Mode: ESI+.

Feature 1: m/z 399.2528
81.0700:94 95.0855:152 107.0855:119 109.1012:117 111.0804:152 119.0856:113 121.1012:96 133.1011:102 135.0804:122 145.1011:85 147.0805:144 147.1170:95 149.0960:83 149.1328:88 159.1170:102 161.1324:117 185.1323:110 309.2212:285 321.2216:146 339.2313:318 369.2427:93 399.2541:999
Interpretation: Ion formula C25H35O4+; adduct and structure open. (p = 0.98). It comes off at 5.1 min.
Fragment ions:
- 81.0700 C6H9+
- 95.0855 C7H11+
- 107.0855 C8H11+
- 109.1012 C8H13+
- 111.0804 C7H11O+
- 119.0856 C9H11+
- 135.0804 C9H11O+
- 147.0805 C10H11O+
- 149.0960 C10H13O+
- 185.1323 C14H17+
- 309.2212 C22H29O+ (loss of C3H6O3)
- 321.2216 C23H29O+ (loss of C2H6O3)
- 339.2313 C23H31O2+ (loss of C2H4O2)
- 369.2427 C24H33O3+ (loss of CH2O)
- 399.2541 precursor

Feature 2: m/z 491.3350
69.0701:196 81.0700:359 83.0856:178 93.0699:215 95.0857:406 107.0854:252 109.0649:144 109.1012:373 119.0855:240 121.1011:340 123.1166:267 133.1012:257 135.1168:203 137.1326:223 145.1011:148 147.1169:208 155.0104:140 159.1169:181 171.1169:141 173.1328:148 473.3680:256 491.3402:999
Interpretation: No confident match or formula. It comes off at 5.1 min.

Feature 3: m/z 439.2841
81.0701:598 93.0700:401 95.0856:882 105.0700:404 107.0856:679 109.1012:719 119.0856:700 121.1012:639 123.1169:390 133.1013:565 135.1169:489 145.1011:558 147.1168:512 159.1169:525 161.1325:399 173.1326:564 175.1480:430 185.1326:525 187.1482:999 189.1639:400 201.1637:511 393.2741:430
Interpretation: Ion formula C28H39O4+; adduct and structure open. (p = 0.93). It comes off at 5.2 min.
Fragment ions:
- 81.0701 C6H9+
- 93.0700 C7H9+
- 95.0856 C7H11+
- 105.0700 C8H9+
- 107.0856 C8H11+
- 109.1012 C8H13+
- 119.0856 C9H11+
- 185.1326 C14H17+
- 189.1639 C14H21+
- 201.1637 C15H21+

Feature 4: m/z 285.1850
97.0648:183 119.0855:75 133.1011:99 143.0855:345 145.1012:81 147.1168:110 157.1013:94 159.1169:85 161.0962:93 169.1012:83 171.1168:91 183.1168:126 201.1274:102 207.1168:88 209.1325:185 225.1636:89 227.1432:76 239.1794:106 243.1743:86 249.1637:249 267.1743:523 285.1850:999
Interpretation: Ion formula C19H25O2+; adduct and structure open. (p = 1.00). It comes off at 5.2 min.
Fragment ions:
- 97.0648 C6H9O+
- 119.0855 C9H11+
- 143.0855 C11H11+
- 161.0962 C11H13O+
- 169.1012 C13H13+
- 183.1168 C14H15+
- 201.1274 C14H17O+ (loss of C5H8O)
- 207.1168 C16H15+ (loss of C3H10O2)
- 209.1325 C16H17+ (loss of C3H8O2)
- 225.1636 C17H21+ (loss of C2H4O2)
- 227.1432 C16H19O+ (loss of C3H6O)
- 239.1794 C18H23+ (loss of CH2O2)
- 243.1743 C17H23O+ (loss of C2H2O)
- 249.1637 C19H21+ (loss of 2 H2O)
- 267.1743 C19H23O+ (loss of H2O)
- 285.1850 precursor

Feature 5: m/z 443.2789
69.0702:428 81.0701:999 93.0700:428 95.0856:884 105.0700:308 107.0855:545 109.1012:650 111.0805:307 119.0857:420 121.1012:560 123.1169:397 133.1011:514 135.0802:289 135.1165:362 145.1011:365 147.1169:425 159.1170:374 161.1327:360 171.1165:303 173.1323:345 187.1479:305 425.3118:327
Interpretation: Tentative composition C27H39O5+. (p = 0.89). It comes off at 5.2 min.
Fragment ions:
- 69.0702 C5H9+
- 81.0701 C6H9+
- 93.0700 C7H9+
- 95.0856 C7H11+
- 105.0700 C8H9+
- 107.0855 C8H11+
- 109.1012 C8H13+
- 111.0805 C7H11O+
- 119.0857 C9H11+
- 135.0802 C9H11O+

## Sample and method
Source given for the study: environmental samples
MS platform: Q Exactive
Study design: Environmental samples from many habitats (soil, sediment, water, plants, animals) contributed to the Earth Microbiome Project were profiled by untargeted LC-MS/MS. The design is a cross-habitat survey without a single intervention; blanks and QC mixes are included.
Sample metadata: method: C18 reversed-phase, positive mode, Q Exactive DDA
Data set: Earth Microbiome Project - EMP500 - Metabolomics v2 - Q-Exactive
